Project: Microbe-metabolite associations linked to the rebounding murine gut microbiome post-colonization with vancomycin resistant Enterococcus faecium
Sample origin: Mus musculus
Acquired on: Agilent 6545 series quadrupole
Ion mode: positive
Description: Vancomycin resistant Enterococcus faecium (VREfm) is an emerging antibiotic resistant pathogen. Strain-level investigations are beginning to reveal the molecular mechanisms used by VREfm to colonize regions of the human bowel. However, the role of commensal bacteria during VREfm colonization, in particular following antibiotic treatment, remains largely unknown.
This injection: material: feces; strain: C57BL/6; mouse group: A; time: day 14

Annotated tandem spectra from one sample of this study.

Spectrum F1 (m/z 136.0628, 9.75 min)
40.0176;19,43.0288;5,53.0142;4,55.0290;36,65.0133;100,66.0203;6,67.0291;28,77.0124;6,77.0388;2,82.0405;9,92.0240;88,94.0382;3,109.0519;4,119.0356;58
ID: Putatively Adenine (C5H5N5, [M+H]+): Nc1ncnc2[nH]cnc12.
Assigned peaks: 40.0176 C2H2N+ loss of C3H4N4 | 53.0142 C2HN2+ loss of C3H5N3 | 55.0290 C2H3N2+ loss of C3H3N3 | 65.0133 C3HN2+ loss of C2H5N3 | 67.0291 C3H3N2+ loss of C2H3N3 | 77.0124 C4HN2+ loss of CH5N3 | 82.0405 C3H4N3+ loss of C2H2N2 | 92.0240 C4H2N3+ loss of CH4N2 | 119.0356 C5H3N4+ loss of NH3

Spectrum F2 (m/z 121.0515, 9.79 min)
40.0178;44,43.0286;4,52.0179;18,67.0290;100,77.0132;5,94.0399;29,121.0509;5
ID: Level 2: Purine | C5H4N4 | [M+H]+ | n1c[nH]c2ncncc12. Class: Organoheterocyclic compounds > Imidazopyrimidines.
Assigned peaks: 40.0178 C2H2N+ loss of C3H3N3 | 52.0179 C3H2N+ loss of C2H3N3 | 67.0290 C3H3N2+ loss of C2H2N2 | 94.0399 C4H4N3+ loss of HCN | 121.0509 C5H5N4+ (precursor)

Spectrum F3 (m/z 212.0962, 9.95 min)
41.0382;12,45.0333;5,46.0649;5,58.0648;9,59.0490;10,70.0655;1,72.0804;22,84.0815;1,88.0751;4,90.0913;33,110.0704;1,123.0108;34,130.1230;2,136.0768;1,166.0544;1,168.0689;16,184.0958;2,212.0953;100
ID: Composition C7H18NO4S+; not identified further. Class: Organic sulfonic acids and derivatives.
Structure candidates for C7H17NO4S [M+H]+, most likely first: C[N+](C)(CCO)CCCS(=O)(=O)[O-] (0.30) | not listed (0.70)
Assigned peaks: 41.0382 C3H5+ loss of C4H13NO4S | 45.0333 C2H5O+ loss of C5H13NO3S | 46.0649 C2H8N+ loss of C5H10O4S | 58.0648 C3H8N+ loss of C4H10O4S | 59.0490 C3H7O+ loss of C4H11NO3S | 72.0804 C4H10N+ loss of C3H8O4S | 88.0751 C4H10NO+ loss of C3H8O3S | 90.0913 C4H12NO+ loss of C3H6O3S | 123.0108 C3H7O3S+ loss of C4H11NO | 130.1230 C7H16NO+ loss of H2O3S | 168.0689 C5H14NO3S+ loss of C2H4O | 212.0953 C7H18NO4S+ (precursor)

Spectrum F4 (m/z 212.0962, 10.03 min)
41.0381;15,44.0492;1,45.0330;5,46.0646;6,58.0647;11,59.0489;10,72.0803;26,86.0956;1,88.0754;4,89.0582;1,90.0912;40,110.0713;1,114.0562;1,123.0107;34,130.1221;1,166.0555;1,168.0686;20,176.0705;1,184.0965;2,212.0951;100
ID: Composition C7H18NO4S+; not identified further. Class: Organic sulfonic acids and derivatives.
Structure candidates for C7H17NO4S [M+H]+, most likely first: C[N+](C)(CCO)CCCS(=O)(=O)[O-] (0.30) | not listed (0.70)
Assigned peaks: 41.0381 C3H5+ loss of C4H13NO4S | 45.0330 C2H5O+ loss of C5H13NO3S | 46.0646 C2H8N+ loss of C5H10O4S | 58.0647 C3H8N+ loss of C4H10O4S | 59.0489 C3H7O+ loss of C4H11NO3S | 72.0803 C4H10N+ loss of C3H8O4S | 88.0754 C4H10NO+ loss of C3H8O3S | 90.0912 C4H12NO+ loss of C3H6O3S | 123.0107 C3H7O3S+ loss of C4H11NO | 168.0686 C5H14NO3S+ loss of C2H4O | 212.0951 C7H18NO4S+ (precursor)

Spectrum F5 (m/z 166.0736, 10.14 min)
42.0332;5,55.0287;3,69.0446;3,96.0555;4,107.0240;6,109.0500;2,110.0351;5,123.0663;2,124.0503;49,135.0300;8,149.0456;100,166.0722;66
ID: 7-MeG, C6H7N5O, [M+H]+, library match (level 2). SMILES c1(=N)nc(O)c2c(ncn2C)[nH]1. Belongs to Imidazopyrimidines.
Assigned peaks: 42.0332 C2H4N+ loss of C4H4N4O | 55.0287 C2H3N2+ loss of C4H5N3O | 69.0446 C3H5N2+ loss of C3H3N3O | 96.0555 C4H6N3+ loss of C2H2N2O | 107.0240 C5H3N2O+ loss of CH5N3 | 123.0663 C5H7N4+ loss of HNCO | 124.0503 C5H6N3O+ loss of CH2N2 | 149.0456 C6H5N4O+ loss of NH3 | 166.0722 C6H8N5O+ (precursor)

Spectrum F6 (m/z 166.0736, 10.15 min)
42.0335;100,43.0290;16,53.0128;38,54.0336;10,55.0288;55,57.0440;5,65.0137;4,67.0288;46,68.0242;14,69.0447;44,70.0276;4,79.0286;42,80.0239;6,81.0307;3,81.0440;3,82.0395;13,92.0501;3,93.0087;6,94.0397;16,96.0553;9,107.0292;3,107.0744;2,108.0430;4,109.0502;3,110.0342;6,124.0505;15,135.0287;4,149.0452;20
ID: Ion C6H8N5O+, likely [M+H]+ of C6H7N5O; structure open. Class: Imidazopyrimidines.
Structure candidates for C6H7N5O [M+H]+, most likely first: 7-MeG, Cn1cnc2nc(N)nc(O)c21 (0.27) | 9-Methylguanine, Cn1cnc2c(O)nc(N)nc21 (0.22) | not listed (0.51)
Assigned peaks: 42.0335 C2H4N+ loss of C4H4N4O | 53.0128 C2HN2+ loss of C4H7N3O | 54.0336 C3H4N+ loss of C3H4N4O | 55.0288 C2H3N2+ loss of C4H5N3O | 57.0440 C2H5N2+ loss of C4H3N3O | 65.0137 C3HN2+ loss of C3H7N3O | 67.0288 C3H3N2+ loss of C3H5N3O | 69.0447 C3H5N2+ loss of C3H3N3O | 79.0286 C4H3N2+ loss of C2H5N3O | 80.0239 C3H2N3+ loss of C3H6N2O | 82.0395 C3H4N3+ loss of C3H4N2O | 93.0087 C4HN2O+ loss of C2H7N3 | 94.0397 C4H4N3+ loss of C2H4N2O | 96.0553 C4H6N3+ loss of C2H2N2O | 110.0342 C4H4N3O+ loss of C2H4N2 | 124.0505 C5H6N3O+ loss of CH2N2 | 149.0452 C6H5N4O+ loss of NH3

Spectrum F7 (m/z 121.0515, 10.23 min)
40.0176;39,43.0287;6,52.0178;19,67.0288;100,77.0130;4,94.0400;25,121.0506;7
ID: [M+H]+ of Purine (C5H4N4); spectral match. n1cnc2[nH]cnc2c1. Belongs to Organoheterocyclic compounds / Imidazopyrimidines.
Assigned peaks: 40.0176 C2H2N+ loss of C3H3N3 | 52.0178 C3H2N+ loss of C2H3N3 | 67.0288 C3H3N2+ loss of C2H2N2 | 94.0400 C4H4N3+ loss of HCN | 121.0506 C5H5N4+ (precursor)

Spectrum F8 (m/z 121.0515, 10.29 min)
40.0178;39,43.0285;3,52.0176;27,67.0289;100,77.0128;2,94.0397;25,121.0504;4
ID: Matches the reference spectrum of Purine. Formula C5H4N4, ion [M+H]+, structure c1ncc2nc[nH]c2n1.
Assigned peaks: 40.0178 C2H2N+ loss of C3H3N3 | 52.0176 C3H2N+ loss of C2H3N3 | 67.0289 C3H3N2+ loss of C2H2N2 | 94.0397 C4H4N3+ loss of HCN | 121.0504 C5H5N4+ (precursor)

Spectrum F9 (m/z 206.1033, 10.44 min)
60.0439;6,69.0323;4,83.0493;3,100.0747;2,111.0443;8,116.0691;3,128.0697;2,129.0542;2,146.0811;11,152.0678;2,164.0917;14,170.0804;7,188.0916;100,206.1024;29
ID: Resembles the [M+H]+ spectrum of swainsonine (OC1CN2CCCC(O)C2C1O, m/z 174.1125); the precursor differs by +O2. Ion C8H16NO5+, neutral C8H15NO5. Probably two more oxygens; the site is not known. The scaffold is a hypothesis.
Assigned peaks: 60.0439 C2H6NO+ loss of C6H10O4 | 100.0747 C5H10NO+ loss of C3H6O4 | 111.0443 C6H7O2+ loss of C2H9NO3 | 128.0697 C6H10NO2+ loss of C2H6O3 | 129.0542 C6H9O3+ loss of C2H7NO2 | 170.0804 C8H12NO3+ loss of 2 H2O | 188.0916 C8H14NO4+ loss of H2O | 206.1024 C8H16NO5+ (precursor)

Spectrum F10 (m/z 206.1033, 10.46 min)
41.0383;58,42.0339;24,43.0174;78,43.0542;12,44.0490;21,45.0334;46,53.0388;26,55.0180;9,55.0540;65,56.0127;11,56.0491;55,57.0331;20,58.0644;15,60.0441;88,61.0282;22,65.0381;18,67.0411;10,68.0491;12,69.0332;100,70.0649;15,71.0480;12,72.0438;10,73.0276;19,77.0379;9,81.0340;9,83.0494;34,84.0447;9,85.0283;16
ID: Composition C8H16NO5+; not identified further. Class: Organooxygen compounds.
Assigned peaks: 41.0383 C3H5+ loss of C5H11NO5 | 42.0339 C2H4N+ loss of C6H12O5 | 43.0174 C2H3O+ loss of C6H13NO4 | 43.0542 C3H7+ loss of C5H9NO5 | 44.0490 C2H6N+ loss of C6H10O5 | 45.0334 C2H5O+ loss of C6H11NO4 | 53.0388 C4H5+ loss of C4H11NO5 | 55.0180 C3H3O+ loss of C5H13NO4 | 55.0540 C4H7+ loss of C4H9NO5 | 56.0127 C2H2NO+ loss of C6H14O4 | 56.0491 C3H6N+ loss of C5H10O5 | 57.0331 C3H5O+ loss of C5H11NO4 | 58.0644 C3H8N+ loss of C5H8O5 | 60.0441 C2H6NO+ loss of C6H10O4 | 61.0282 C2H5O2+ loss of C6H11NO3 | 65.0381 C5H5+ loss of C3H11NO5 | 68.0491 C4H6N+ loss of C4H10O5 | 69.0332 C4H5O+ loss of C4H11NO4 | 70.0649 C4H8N+ loss of C4H8O5 | 72.0438 C3H6NO+ loss of C5H10O4 | 73.0276 C3H5O2+ loss of C5H11NO3 | 77.0379 C6H5+ loss of C2H11NO5 | 81.0340 C5H5O+ loss of C3H11NO4 | 83.0494 C5H7O+ loss of C3H9NO4 | 84.0447 C4H6NO+ loss of C4H10O4 | 85.0283 C4H5O2+ loss of C4H11NO3

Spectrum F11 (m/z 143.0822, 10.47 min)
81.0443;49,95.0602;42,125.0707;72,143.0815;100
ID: Ion C6H11N2O2+, likely [M+H]+ of C6H10N2O2; structure open.
Assigned peaks: 81.0443 C4H5N2+ loss of C2H6O2 | 95.0602 C5H7N2+ loss of CH4O2 | 125.0707 C6H9N2O+ loss of H2O | 143.0815 C6H11N2O2+ (precursor)

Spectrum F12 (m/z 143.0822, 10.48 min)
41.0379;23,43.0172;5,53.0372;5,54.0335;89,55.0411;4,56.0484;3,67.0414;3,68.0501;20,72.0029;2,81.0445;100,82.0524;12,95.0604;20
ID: Composition C6H11N2O2+; not identified further. Class: Azoles.
Assigned peaks: 41.0379 C3H5+ loss of C3H6N2O2 | 43.0172 C2H3O+ loss of C4H8N2O | 54.0335 C3H4N+ loss of C3H7NO2 | 68.0501 C4H6N+ loss of C2H5NO2 | 81.0445 C4H5N2+ loss of C2H6O2 | 95.0604 C5H7N2+ loss of CH4O2

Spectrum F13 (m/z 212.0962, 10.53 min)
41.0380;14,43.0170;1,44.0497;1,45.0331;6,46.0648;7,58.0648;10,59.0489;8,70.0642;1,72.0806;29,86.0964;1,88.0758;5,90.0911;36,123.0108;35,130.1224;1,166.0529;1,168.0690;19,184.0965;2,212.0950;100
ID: Composition C7H18NO4S+; not identified further.
Structure candidates for C7H17NO4S [M+H]+, most likely first: C[N+](C)(CCO)CCCS(=O)(=O)[O-] (0.30) | not listed (0.70)
Assigned peaks: 41.0380 C3H5+ loss of C4H13NO4S | 45.0331 C2H5O+ loss of C5H13NO3S | 46.0648 C2H8N+ loss of C5H10O4S | 58.0648 C3H8N+ loss of C4H10O4S | 59.0489 C3H7O+ loss of C4H11NO3S | 72.0806 C4H10N+ loss of C3H8O4S | 88.0758 C4H10NO+ loss of C3H8O3S | 90.0911 C4H12NO+ loss of C3H6O3S | 123.0108 C3H7O3S+ loss of C4H11NO | 166.0529 C5H12NO3S+ loss of C2H6O | 168.0690 C5H14NO3S+ loss of C2H4O | 212.0950 C7H18NO4S+ (precursor)

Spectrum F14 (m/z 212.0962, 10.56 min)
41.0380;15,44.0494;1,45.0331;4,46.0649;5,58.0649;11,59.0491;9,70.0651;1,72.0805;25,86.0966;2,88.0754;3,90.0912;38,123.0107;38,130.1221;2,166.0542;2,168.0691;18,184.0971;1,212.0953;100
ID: Composition C7H18NO4S+; not identified further.
Assigned peaks: 41.0380 C3H5+ loss of C4H13NO4S | 45.0331 C2H5O+ loss of C5H13NO3S | 46.0649 C2H8N+ loss of C5H10O4S | 58.0649 C3H8N+ loss of C4H10O4S | 59.0491 C3H7O+ loss of C4H11NO3S | 72.0805 C4H10N+ loss of C3H8O4S | 86.0966 C5H12N+ loss of C2H6O4S | 88.0754 C4H10NO+ loss of C3H8O3S | 90.0912 C4H12NO+ loss of C3H6O3S | 123.0107 C3H7O3S+ loss of C4H11NO | 168.0691 C5H14NO3S+ loss of C2H4O | 212.0953 C7H18NO4S+ (precursor)

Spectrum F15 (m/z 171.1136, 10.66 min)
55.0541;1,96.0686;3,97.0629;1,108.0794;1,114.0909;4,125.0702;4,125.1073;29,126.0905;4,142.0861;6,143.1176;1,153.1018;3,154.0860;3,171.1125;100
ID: Composition C8H15N2O2+; not identified further. Class: Carboxylic acids and derivatives.
Structure candidates for C8H14N2O2 [M+H]+, most likely first: O=C(O)C1CC2CCCNC2N1 (0.08) | O=C(O)C1CN2CCCC2CN1 (0.03) | not listed (0.89)
Assigned peaks: 114.0909 C6H12NO+ loss of C2H3NO | 125.0702 C6H9N2O+ loss of C2H6O | 125.1073 C7H13N2+ loss of CH2O2 | 126.0905 C7H12NO+ loss of CH3NO | 142.0861 C7H12NO2+ loss of CH3N | 143.1176 C7H15N2O+ loss of CO | 153.1018 C8H13N2O+ loss of H2O | 154.0860 C8H12NO2+ loss of NH3 | 171.1125 C8H15N2O2+ (precursor)

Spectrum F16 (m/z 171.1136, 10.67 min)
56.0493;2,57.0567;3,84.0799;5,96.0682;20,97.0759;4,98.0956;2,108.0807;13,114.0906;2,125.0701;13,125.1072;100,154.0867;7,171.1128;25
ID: Ion C8H15N2O2+, likely [M+H]+ of C8H14N2O2; structure open. Class: Carboxylic acids and derivatives.
Assigned peaks: 84.0799 C5H10N+ loss of C3H5NO2 | 108.0807 C7H10N+ loss of CH5NO2 | 125.0701 C6H9N2O+ loss of C2H6O | 125.1072 C7H13N2+ loss of CH2O2 | 154.0867 C8H12NO2+ loss of NH3 | 171.1128 C8H15N2O2+ (precursor)

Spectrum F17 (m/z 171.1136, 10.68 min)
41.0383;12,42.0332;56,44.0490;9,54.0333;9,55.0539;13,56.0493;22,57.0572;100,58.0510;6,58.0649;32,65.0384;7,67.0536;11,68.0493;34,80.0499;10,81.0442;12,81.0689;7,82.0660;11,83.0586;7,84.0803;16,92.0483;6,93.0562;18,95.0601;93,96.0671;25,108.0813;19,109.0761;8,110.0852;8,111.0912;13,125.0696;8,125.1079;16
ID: Composition C8H15N2O2+; not identified further.
Assigned peaks: 41.0383 C3H5+ loss of C5H10N2O2 | 42.0332 C2H4N+ loss of C6H11NO2 | 44.0490 C2H6N+ loss of C6H9NO2 | 54.0333 C3H4N+ loss of C5H11NO2 | 55.0539 C4H7+ loss of C4H8N2O2 | 56.0493 C3H6N+ loss of C5H9NO2 | 58.0649 C3H8N+ loss of C5H7NO2 | 65.0384 C5H5+ loss of C3H10N2O2 | 67.0536 C5H7+ loss of C3H8N2O2 | 68.0493 C4H6N+ loss of C4H9NO2 | 80.0499 C5H6N+ loss of C3H9NO2 | 81.0442 C4H5N2+ loss of C4H10O2 | 81.0689 C6H9+ loss of C2H6N2O2 | 84.0803 C5H10N+ loss of C3H5NO2 | 93.0562 C6H7N+• | 95.0601 C5H7N2+ loss of C3H8O2 | 108.0813 C7H10N+ loss of CH5NO2 | 109.0761 C6H9N2+ loss of C2H6O2 | 111.0912 C6H11N2+ loss of C2H4O2 | 125.1079 C7H13N2+ loss of CH2O2

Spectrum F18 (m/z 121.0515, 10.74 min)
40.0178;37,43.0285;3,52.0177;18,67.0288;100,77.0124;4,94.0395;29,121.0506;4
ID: C5H4N4, seen as [M+H]+. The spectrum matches Purine, c1ncc2nc[nH]c2n1 (MSI level 2). Belongs to Organoheterocyclic compounds > Imidazopyrimidines.
Assigned peaks: 40.0178 C2H2N+ loss of C3H3N3 | 52.0177 C3H2N+ loss of C2H3N3 | 67.0288 C3H3N2+ loss of C2H2N2 | 94.0395 C4H4N3+ loss of HCN | 121.0506 C5H5N4+ (precursor)

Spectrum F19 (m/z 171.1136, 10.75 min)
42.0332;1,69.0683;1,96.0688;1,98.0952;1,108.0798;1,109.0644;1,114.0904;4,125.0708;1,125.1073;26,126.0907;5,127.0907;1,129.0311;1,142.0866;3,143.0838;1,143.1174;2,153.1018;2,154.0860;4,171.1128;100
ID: Composition C8H15N2O2+; not identified further. Class: Carboxylic acids and derivatives.
Assigned peaks: 108.0798 C7H10N+ loss of CH5NO2 | 114.0904 C6H12NO+ loss of C2H3NO | 125.0708 C6H9N2O+ loss of C2H6O | 125.1073 C7H13N2+ loss of CH2O2 | 126.0907 C7H12NO+ loss of CH3NO | 142.0866 C7H12NO2+ loss of CH3N | 143.1174 C7H15N2O+ loss of CO | 153.1018 C8H13N2O+ loss of H2O | 154.0860 C8H12NO2+ loss of NH3 | 171.1128 C8H15N2O2+ (precursor)

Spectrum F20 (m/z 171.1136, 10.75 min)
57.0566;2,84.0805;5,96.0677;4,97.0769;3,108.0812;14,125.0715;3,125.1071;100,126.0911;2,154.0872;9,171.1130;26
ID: Ion C8H15N2O2+, likely [M+H]+ of C8H14N2O2; structure open.
Assigned peaks: 84.0805 C5H10N+ loss of C3H5NO2 | 108.0812 C7H10N+ loss of CH5NO2 | 125.1071 C7H13N2+ loss of CH2O2 | 171.1130 C8H15N2O2+ (precursor)
